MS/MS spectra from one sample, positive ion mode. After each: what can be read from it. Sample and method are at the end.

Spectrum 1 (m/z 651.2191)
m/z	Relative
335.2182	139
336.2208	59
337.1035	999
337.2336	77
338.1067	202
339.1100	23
The ion is C36H36NaO10+. It comes off at 5.9 min.

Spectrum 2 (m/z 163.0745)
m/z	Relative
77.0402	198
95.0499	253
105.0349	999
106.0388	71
Peaks explained: 105.0349 C7H5O+, 95.0499 C6H7O+, 77.0402 C6H5+. The ion is C10H11O2+. It comes off at 4.5 min.
Ranked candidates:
  0.20 Allyl benzoate, C=CCOC(=O)c1ccccc1 as [M+H]+
  0.11 Benzoylacetone, CC(=O)CC(=O)c1ccccc1 as [M+H]+
  0.06 3-hydroxypropyl benzoate, O=C(OCCCO)c1ccccc1 as [M+H-H2O]+
  0.63 none of these

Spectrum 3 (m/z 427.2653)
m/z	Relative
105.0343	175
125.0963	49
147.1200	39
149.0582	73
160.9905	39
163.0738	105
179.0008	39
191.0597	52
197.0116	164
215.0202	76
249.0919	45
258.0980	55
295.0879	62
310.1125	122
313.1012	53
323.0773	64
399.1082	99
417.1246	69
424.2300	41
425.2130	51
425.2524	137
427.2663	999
Unassigned. It comes off at 4.5 min.

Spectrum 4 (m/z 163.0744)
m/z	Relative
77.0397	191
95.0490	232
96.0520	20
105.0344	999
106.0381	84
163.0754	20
Fragment formulas: 105.0344 C7H5O+, 95.0490 C6H7O+, 77.0397 C6H5+. The ion is C10H11O2+. It comes off at 4.6 min.
Ranked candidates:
  0.20 Allyl benzoate, C=CCOC(=O)c1ccccc1 as [M+H]+
  0.11 Benzoylacetone, CC(=O)CC(=O)c1ccccc1 as [M+H]+
  0.06 3-hydroxypropyl benzoate, O=C(OCCCO)c1ccccc1 as [M+H-H2O]+
  0.63 none of these

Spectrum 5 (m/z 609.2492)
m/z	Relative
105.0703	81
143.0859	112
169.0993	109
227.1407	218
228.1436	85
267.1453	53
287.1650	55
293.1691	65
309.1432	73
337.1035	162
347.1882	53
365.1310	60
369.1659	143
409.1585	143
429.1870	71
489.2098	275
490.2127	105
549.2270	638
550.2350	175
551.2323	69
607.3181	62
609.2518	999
C28H42NaO13+; most likely C28H42O13 as [M+Na]+. No structure assigned. It comes off at 5.3 min.

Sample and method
Species: Homo sapiens
MS platform: maXis
Preparation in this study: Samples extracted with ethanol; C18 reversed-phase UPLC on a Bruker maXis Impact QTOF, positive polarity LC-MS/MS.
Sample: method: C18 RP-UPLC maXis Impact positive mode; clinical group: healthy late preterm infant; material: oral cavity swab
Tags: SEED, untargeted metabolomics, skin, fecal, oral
